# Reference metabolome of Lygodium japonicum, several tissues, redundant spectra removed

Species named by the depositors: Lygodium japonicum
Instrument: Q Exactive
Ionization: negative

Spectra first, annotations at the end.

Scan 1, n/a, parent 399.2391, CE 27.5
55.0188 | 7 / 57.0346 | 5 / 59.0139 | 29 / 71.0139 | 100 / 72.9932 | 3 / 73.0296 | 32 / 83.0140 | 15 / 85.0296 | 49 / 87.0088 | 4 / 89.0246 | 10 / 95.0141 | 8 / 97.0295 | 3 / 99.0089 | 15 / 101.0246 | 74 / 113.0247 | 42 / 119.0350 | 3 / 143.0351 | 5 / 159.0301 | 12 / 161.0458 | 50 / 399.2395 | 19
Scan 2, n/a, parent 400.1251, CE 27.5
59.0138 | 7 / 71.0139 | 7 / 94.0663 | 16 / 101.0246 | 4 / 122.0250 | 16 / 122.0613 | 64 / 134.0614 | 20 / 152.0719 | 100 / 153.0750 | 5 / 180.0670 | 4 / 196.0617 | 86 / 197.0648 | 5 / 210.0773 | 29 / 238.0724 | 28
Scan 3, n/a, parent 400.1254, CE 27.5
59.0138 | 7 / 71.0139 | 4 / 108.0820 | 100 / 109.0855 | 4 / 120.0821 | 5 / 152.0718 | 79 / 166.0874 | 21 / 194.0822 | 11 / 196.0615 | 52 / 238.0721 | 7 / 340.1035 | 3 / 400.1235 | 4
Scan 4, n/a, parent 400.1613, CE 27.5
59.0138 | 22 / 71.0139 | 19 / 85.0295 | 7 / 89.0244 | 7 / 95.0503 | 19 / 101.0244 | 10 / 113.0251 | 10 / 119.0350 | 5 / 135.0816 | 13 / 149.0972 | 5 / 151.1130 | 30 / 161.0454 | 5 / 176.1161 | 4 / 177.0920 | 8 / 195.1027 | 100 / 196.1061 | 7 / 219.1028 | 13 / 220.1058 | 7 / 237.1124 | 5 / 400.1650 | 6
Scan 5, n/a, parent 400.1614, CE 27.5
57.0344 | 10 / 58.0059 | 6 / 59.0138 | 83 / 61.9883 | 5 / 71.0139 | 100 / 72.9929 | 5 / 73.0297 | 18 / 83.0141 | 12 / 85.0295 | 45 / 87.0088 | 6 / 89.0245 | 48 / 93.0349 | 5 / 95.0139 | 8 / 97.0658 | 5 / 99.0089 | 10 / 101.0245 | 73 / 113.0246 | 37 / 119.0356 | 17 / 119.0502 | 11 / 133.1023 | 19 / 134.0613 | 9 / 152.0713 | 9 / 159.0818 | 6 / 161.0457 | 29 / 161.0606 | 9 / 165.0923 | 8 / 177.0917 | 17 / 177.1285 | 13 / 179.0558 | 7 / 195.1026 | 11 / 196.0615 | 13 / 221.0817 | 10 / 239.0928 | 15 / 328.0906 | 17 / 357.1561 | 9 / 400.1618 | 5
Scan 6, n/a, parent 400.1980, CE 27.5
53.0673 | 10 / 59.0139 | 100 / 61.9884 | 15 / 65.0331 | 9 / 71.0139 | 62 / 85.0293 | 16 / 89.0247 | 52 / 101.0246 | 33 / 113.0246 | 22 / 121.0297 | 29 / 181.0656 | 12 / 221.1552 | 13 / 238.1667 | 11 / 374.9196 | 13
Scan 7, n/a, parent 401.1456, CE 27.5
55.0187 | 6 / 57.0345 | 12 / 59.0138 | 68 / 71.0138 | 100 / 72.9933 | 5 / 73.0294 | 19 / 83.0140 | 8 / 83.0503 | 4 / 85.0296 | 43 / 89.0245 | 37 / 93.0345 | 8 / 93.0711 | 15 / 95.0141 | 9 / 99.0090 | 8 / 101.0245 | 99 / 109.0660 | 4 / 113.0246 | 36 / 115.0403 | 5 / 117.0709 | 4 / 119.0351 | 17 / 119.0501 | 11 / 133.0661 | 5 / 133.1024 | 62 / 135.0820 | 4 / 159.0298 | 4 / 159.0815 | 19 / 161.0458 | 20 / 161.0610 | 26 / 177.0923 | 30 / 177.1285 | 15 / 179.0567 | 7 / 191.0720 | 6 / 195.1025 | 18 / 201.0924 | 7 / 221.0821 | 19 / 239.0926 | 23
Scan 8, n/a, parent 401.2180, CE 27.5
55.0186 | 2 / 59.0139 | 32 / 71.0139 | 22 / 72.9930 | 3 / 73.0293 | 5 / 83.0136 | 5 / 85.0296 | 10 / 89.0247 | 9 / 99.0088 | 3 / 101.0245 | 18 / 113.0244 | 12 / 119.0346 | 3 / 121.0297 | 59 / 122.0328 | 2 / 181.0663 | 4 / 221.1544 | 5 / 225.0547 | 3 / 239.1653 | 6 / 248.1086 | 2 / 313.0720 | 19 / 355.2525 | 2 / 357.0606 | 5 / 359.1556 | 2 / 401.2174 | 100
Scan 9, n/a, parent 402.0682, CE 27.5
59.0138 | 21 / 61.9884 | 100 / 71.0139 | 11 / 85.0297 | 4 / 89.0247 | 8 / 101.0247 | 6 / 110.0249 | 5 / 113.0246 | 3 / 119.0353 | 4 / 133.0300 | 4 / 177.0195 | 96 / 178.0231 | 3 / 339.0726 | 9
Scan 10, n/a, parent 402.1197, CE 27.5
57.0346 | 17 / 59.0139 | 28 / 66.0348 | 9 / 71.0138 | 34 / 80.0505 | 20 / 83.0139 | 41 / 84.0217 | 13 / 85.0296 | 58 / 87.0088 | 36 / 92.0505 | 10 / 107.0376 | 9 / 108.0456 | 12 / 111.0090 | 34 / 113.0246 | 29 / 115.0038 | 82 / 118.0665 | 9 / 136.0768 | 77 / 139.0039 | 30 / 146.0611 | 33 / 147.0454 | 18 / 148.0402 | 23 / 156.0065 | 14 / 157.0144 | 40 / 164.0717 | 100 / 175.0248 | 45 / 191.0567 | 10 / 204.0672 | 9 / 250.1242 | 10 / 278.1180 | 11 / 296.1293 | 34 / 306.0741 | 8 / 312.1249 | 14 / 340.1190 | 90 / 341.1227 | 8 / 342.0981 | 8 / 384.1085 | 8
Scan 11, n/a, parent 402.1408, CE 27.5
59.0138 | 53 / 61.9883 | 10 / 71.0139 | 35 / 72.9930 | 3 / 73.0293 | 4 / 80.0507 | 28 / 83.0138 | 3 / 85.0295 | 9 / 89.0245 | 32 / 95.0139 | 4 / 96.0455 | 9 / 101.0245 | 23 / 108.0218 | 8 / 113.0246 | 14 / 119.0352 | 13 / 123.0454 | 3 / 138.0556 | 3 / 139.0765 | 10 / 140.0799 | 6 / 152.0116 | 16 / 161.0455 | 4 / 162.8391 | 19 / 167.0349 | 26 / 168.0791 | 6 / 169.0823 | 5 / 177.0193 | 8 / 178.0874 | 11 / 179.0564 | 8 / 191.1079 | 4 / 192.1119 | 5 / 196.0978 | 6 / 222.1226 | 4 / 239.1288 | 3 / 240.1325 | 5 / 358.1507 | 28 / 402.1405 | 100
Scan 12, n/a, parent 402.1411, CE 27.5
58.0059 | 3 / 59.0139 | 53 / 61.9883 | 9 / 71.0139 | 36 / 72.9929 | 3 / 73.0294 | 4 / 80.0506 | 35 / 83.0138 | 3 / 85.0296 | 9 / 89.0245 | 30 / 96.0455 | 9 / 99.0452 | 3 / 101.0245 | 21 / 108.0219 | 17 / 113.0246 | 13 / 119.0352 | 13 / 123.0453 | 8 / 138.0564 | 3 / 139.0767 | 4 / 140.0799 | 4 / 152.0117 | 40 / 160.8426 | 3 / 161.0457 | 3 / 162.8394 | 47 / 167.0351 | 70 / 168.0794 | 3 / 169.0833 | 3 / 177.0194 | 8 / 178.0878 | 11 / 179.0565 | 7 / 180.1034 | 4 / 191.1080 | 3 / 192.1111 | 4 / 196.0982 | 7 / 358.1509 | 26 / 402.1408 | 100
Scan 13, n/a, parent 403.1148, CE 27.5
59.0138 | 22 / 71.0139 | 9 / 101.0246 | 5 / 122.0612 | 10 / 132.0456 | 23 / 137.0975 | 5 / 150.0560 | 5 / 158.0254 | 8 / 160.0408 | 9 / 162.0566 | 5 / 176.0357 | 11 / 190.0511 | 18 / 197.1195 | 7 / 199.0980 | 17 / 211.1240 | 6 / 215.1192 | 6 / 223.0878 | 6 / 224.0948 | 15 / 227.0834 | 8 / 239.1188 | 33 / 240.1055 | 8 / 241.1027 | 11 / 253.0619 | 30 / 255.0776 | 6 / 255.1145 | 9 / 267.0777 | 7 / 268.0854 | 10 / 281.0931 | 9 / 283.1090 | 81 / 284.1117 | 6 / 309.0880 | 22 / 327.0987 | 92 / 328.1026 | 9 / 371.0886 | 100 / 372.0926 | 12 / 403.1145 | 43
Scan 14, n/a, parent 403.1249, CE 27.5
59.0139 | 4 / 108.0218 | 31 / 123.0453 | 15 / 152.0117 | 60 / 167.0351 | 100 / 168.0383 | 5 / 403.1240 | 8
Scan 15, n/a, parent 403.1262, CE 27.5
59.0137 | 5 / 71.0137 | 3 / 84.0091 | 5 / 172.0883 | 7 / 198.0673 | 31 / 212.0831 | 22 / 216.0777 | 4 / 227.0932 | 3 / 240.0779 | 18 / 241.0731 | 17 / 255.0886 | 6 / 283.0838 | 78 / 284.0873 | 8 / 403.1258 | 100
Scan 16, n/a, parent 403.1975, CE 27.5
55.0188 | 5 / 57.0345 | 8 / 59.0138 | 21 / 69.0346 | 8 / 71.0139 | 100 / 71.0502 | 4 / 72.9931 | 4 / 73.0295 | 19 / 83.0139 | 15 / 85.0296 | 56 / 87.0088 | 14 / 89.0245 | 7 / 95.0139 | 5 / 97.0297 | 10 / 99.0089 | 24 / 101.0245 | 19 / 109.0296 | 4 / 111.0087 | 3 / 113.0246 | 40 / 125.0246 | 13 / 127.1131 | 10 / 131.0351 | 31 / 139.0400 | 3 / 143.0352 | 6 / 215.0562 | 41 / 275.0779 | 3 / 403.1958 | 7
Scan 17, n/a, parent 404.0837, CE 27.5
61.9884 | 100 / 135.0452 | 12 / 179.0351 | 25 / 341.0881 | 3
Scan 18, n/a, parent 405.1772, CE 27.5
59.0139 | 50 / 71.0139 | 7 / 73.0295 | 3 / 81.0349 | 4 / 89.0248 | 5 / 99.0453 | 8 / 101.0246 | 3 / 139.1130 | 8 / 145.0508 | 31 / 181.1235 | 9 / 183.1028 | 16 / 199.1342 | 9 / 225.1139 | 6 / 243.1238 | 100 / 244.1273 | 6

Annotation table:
1 (399.2391): C21H35O7-; most likely C21H36O7 as [M-H]-. No structure assigned. Likely class: Prenol lipids.
Annotated peaks: 55.0188 = C3H3O-; 57.0346 = C3H5O-; 59.0139 = C2H3O2-; 71.0139 = C3H3O2-; 73.0296 = C3H5O2-; 83.0140 = C4H3O2-; 85.0296 = C4H5O2-; 89.0246 = C3H5O3-; 95.0141 = C5H3O2-; 99.0089 = C4H3O3-; 101.0246 = C4H5O3-; 113.0247 = C5H5O3-; 143.0351 = C6H7O4-; 159.0301 = C6H7O5-; 161.0458 = C6H9O5-; 399.2395 = C21H35O7- precursor
2 (400.1251): C17H22NO10-; most likely C17H23NO10 as [M-H]-. No structure assigned.
Annotated peaks: 59.0138 = C2H3O2-; 71.0139 = C3H3O2-; 94.0663 = C6H8N-; 122.0250 = C6H4NO2-; 122.0613 = C7H8NO-; 134.0614 = C8H8NO-; 152.0719 = C8H10NO2-; 180.0670 = C9H10NO3-; 196.0617 = C9H10NO4-; 210.0773 = C10H12NO4-; 238.0724 = C11H12NO5-
3 (400.1254): Level 4: C17H23NO10 | [M-H]-.
Annotated peaks: 59.0138 = C2H3O2-; 108.0820 = C7H10N-; 120.0821 = C8H10N-; 152.0718 = C8H10NO2-; 166.0874 = C9H12NO2-; 194.0822 = C10H12NO3-; 196.0615 = C9H10NO4-; 238.0721 = C11H12NO5-; 400.1235 = C17H22NO10- precursor
4 (400.1613): Best ion formula, uncertain: C18H26NO9-.
Annotated peaks: 59.0138 = C2H3O2-; 71.0139 = C3H3O2-; 85.0295 = C4H5O2-; 89.0244 = C3H5O3-; 95.0503 = C6H7O-; 101.0244 = C4H5O3-; 113.0251 = C5H5O3-; 119.0350 = C4H7O4-; 135.0816 = C9H11O-; 149.0972 = C10H13O-; 151.1130 = C10H15O-; 161.0454 = C6H9O5-; 177.0920 = C11H13O2-; 195.1027 = C11H15O3-; 219.1028 = C13H15O3-; 400.1650 = C18H26NO9- precursor
5 (400.1614): Ion formula C18H26NO9-; adduct and structure open.
Annotated peaks: 57.0344 = C3H5O-; 59.0138 = C2H3O2-; 71.0139 = C3H3O2-; 72.9929 = C2HO3-; 73.0297 = C3H5O2-; 83.0141 = C4H3O2-; 85.0295 = C4H5O2-; 87.0088 = C3H3O3-; 89.0245 = C3H5O3-; 93.0349 = C6H5O-; 95.0139 = C5H3O2-; 97.0658 = C6H9O-; 99.0089 = C4H3O3-; 101.0245 = C4H5O3-; 113.0246 = C5H5O3-; 119.0356 = C4H7O4-; 119.0502 = C8H7O-; 133.1023 = C10H13-; 134.0613 = C8H8NO-; 152.0713 = C8H10NO2-; 159.0818 = C11H11O-; 161.0457 = C6H9O5-; 161.0606 = C10H9O2-; 165.0923 = C10H13O2-; 177.0917 = C11H13O2-; 177.1285 = C12H17O-; 179.0558 = C6H11O6-; 195.1026 = C11H15O3-; 196.0615 = C9H10NO4-; 221.0817 = C12H13O4-; 239.0928 = C12H15O5-; 357.1561 = C17H25O8- loss of HNCO; 400.1618 = C18H26NO9- precursor
6 (400.1980): Ion formula C19H30NO8-; adduct and structure open.
Annotated peaks: 59.0139 = C2H3O2-; 71.0139 = C3H3O2-; 85.0293 = C4H5O2-; 89.0247 = C3H5O3-; 101.0246 = C4H5O3-; 113.0246 = C5H5O3-; 121.0297 = C7H5O2-; 181.0656 = C13H9O-; 221.1552 = C14H21O2-; 238.1667 = C10H24NO5-
7 (401.1456): C18H25O10-; most likely C18H26O10 as [M-H]-. No structure assigned.
Annotated peaks: 55.0187 = C3H3O-; 57.0345 = C3H5O-; 59.0138 = C2H3O2-; 71.0138 = C3H3O2-; 72.9933 = C2HO3-; 73.0294 = C3H5O2-; 83.0140 = C4H3O2-; 85.0296 = C4H5O2-; 89.0245 = C3H5O3-; 93.0345 = C6H5O-; 93.0711 = C7H9-; 95.0141 = C5H3O2-; 99.0090 = C4H3O3-; 101.0245 = C4H5O3-; 113.0246 = C5H5O3-; 115.0403 = C5H7O3-; 119.0351 = C4H7O4-; 119.0501 = C8H7O-; 133.0661 = C9H9O-; 133.1024 = C10H13-; 159.0815 = C11H11O-; 161.0458 = C6H9O5-; 161.0610 = C10H9O2-; 177.0923 = C11H13O2-; 177.1285 = C12H17O-; 179.0567 = C6H11O6-; 191.0720 = C11H11O3-; 195.1025 = C11H15O3-; 201.0924 = C13H13O2-; 221.0821 = C12H13O4-; 239.0926 = C12H15O5-
8 (401.2180): C20H33O8-; most likely C20H34O8 as [M-H]-. No structure assigned.
Annotated peaks: 59.0139 = C2H3O2-; 71.0139 = C3H3O2-; 72.9930 = C2HO3-; 73.0293 = C3H5O2-; 83.0136 = C4H3O2-; 85.0296 = C4H5O2-; 89.0247 = C3H5O3-; 99.0088 = C4H3O3-; 101.0245 = C4H5O3-; 113.0244 = C5H5O3-; 119.0346 = C4H7O4-; 121.0297 = C7H5O2-; 181.0663 = C13H9O-; 221.1544 = C14H21O2-; 239.1653 = C14H23O3-; 401.2174 = C20H33O8- precursor
9 (402.0682): Best ion formula, uncertain: C15H16NO12-.
Annotated peaks: 59.0138 = C2H3O2-; 71.0139 = C3H3O2-; 89.0247 = C3H5O3-; 101.0247 = C4H5O3-; 110.0249 = C5H4NO2-; 119.0353 = C4H7O4-; 177.0195 = C9H5O4-
10 (402.1197): Best ion formula, uncertain: C20H20NO8-.
Annotated peaks: 57.0346 = C3H5O-; 59.0139 = C2H3O2-; 66.0348 = C4H4N-; 71.0138 = C3H3O2-; 80.0505 = C5H6N-; 83.0139 = C4H3O2-; 85.0296 = C4H5O2-; 87.0088 = C3H3O3-; 92.0505 = C6H6N-; 108.0456 = C6H6NO-; 111.0090 = C5H3O3-; 113.0246 = C5H5O3-; 115.0038 = C4H3O4-; 118.0665 = C8H8N-; 136.0768 = C8H10NO-; 146.0611 = C9H8NO-; 147.0454 = C9H7O2-; 148.0402 = C8H6NO2-; 156.0065 = C6H4O5-•; 157.0144 = C6H5O5-; 164.0717 = C9H10NO2-; 175.0248 = C6H7O6-; 191.0567 = C7H11O6-; 204.0672 = C11H10NO3-; 250.1242 = C17H16NO-; 296.1293 = C18H18NO3-; 312.1249 = C18H18NO4- loss of C2H2O4; 340.1190 = C19H18NO5- loss of CH2O3; 342.0981 = C18H16NO6- loss of C2H4O2
11 (402.1408): Ion formula C17H24NO10-; adduct and structure open.
Annotated peaks: 59.0138 = C2H3O2-; 71.0139 = C3H3O2-; 72.9930 = C2HO3-; 73.0293 = C3H5O2-; 80.0507 = C5H6N-; 83.0138 = C4H3O2-; 85.0295 = C4H5O2-; 89.0245 = C3H5O3-; 95.0139 = C5H3O2-; 96.0455 = C5H6NO-; 101.0245 = C4H5O3-; 108.0218 = C6H4O2-•; 113.0246 = C5H5O3-; 119.0352 = C4H7O4-; 123.0454 = C7H7O2-; 138.0556 = C7H8NO2-; 139.0765 = C8H11O2-; 152.0116 = C7H4O4-•; 161.0455 = C6H9O5-; 167.0349 = C8H7O4-; 168.0791 = C9H12O3-•; 177.0193 = C9H5O4-; 178.0874 = C10H12NO2-; 179.0564 = C6H11O6-; 191.1079 = C12H15O2-; 196.0978 = C10H14NO3-; 239.1288 = C13H19O4-; 358.1507 = C16H24NO8- loss of CO2; 402.1405 = C17H24NO10- precursor
12 (402.1411): Ion formula C17H24NO10-; adduct and structure open.
Annotated peaks: 59.0139 = C2H3O2-; 71.0139 = C3H3O2-; 72.9929 = C2HO3-; 73.0294 = C3H5O2-; 80.0506 = C5H6N-; 83.0138 = C4H3O2-; 85.0296 = C4H5O2-; 89.0245 = C3H5O3-; 96.0455 = C5H6NO-; 99.0452 = C5H7O2-; 101.0245 = C4H5O3-; 108.0219 = C6H4O2-•; 113.0246 = C5H5O3-; 119.0352 = C4H7O4-; 123.0453 = C7H7O2-; 139.0767 = C8H11O2-; 152.0117 = C7H4O4-•; 161.0457 = C6H9O5-; 167.0351 = C8H7O4-; 177.0194 = C9H5O4-; 178.0878 = C10H12NO2-; 179.0565 = C6H11O6-; 180.1034 = C10H14NO2-; 191.1080 = C12H15O2-; 196.0982 = C10H14NO3-; 358.1509 = C16H24NO8- loss of CO2; 402.1408 = C17H24NO10- precursor
13 (403.1148): C19H19N2O8-; most likely C19H20N2O8 as [M-H]-. No structure assigned.
Annotated peaks: 59.0138 = C2H3O2-; 71.0139 = C3H3O2-; 101.0246 = C4H5O3-; 122.0612 = C7H8NO-; 132.0456 = C8H6NO-; 137.0975 = C9H13O-; 150.0560 = C8H8NO2-; 160.0408 = C9H6NO2-; 162.0566 = C9H8NO2-; 176.0357 = C9H6NO3-; 190.0511 = C10H8NO3-; 211.1240 = C14H15N2-; 215.1192 = C13H15N2O-; 223.0878 = C14H11N2O-; 227.0834 = C13H11N2O2-; 239.1188 = C15H15N2O-; 253.0619 = C14H9N2O3-; 255.0776 = C14H11N2O3-; 255.1145 = C15H15N2O2-; 267.0777 = C15H11N2O3-; 268.0854 = C15H12N2O3-•; 281.0931 = C16H13N2O3-; 283.1090 = C16H15N2O3-; 309.0880 = C17H13N2O4- loss of C2H6O4; 327.0987 = C17H15N2O5- loss of C2H4O3; 371.0886 = C18H15N2O7- loss of CH4O; 403.1145 = C19H19N2O8- precursor
14 (403.1249): C17H23O11-; most likely C17H24O11 as [M-H]-. No structure assigned.
Structure candidates for C17H24O11 [M-H]-, most likely first: COc1cc(C(=O)OCC(O)COC2OC(CO)C(O)C(O)C2O)ccc1O (in silico): 0.10; COc1cc(C(=O)OCC(CO)OC2OC(CO)C(O)C(O)C2O)ccc1O (in silico): 0.04; not listed: 0.86
Annotated peaks: 108.0218 = C6H4O2-•; 123.0453 = C7H7O2-; 152.0117 = C7H4O4-•; 167.0351 = C8H7O4-; 403.1240 = C17H23O11- precursor
15 (403.1262): C18H19N4O7-; most likely C18H20N4O7 as [M-H]-. No structure assigned.
Structure candidates for C18H20N4O7 [M-H]-, most likely first: Cc1cc2nc3c(O)nc(=O)n(C4OC(CO)C(O)C(O)C4O)c3nc2cc1C (in silico): 0.07; Cc1cc2nc3c(=O)[nH]c(=O)nc-3n(CC(O)C(O)C(O)C(O)C=O)c2cc1C: 0.04; Cc1cc2nc3[nH]c(=O)n(C4OC(CO)C(O)C(O)C4O)c(=O)c3nc2cc1C (in silico): 0.04; Cc1cc2nc3c(=O)[nH]c(=O)nc-3n(C3OC(CO)C(O)C(O)C3O)c2cc1C (in silico): 0.04; not listed: 0.81
Annotated peaks: 59.0137 = C2H3O2-; 84.0091 = C3H2NO2-; 172.0883 = C10H10N3-; 198.0673 = C11H8N3O-; 212.0831 = C12H10N3O-; 216.0777 = C11H10N3O2-; 240.0779 = C13H10N3O2-; 241.0731 = C12H9N4O2-; 403.1258 = C18H19N4O7- precursor
16 (403.1975): C19H31O9-; most likely C19H32O9 as [M-H]-. No structure assigned.
Annotated peaks: 55.0188 = C3H3O-; 57.0345 = C3H5O-; 59.0138 = C2H3O2-; 69.0346 = C4H5O-; 71.0139 = C3H3O2-; 72.9931 = C2HO3-; 73.0295 = C3H5O2-; 83.0139 = C4H3O2-; 85.0296 = C4H5O2-; 87.0088 = C3H3O3-; 89.0245 = C3H5O3-; 95.0139 = C5H3O2-; 97.0297 = C5H5O2-; 99.0089 = C4H3O3-; 101.0245 = C4H5O3-; 109.0296 = C6H5O2-; 113.0246 = C5H5O3-; 125.0246 = C6H5O3-; 127.1131 = C8H15O-; 131.0351 = C5H7O4-; 143.0352 = C6H7O4-; 215.0562 = C9H11O6-; 403.1958 = C19H31O9- precursor
17 (404.0837): The ion is best explained as C15H18NO12-.
Annotated peaks: 135.0452 = C8H7O2-; 179.0351 = C9H7O4-
18 (405.1772): Ion formula C18H29O10-; adduct and structure open.
Annotated peaks: 59.0139 = C2H3O2-; 71.0139 = C3H3O2-; 81.0349 = C5H5O-; 89.0248 = C3H5O3-; 99.0453 = C5H7O2-; 139.1130 = C9H15O-; 145.0508 = C6H9O4-; 181.1235 = C11H17O2-; 183.1028 = C10H15O3-; 199.1342 = C11H19O3-; 225.1139 = C12H17O4-; 243.1238 = C12H19O5-
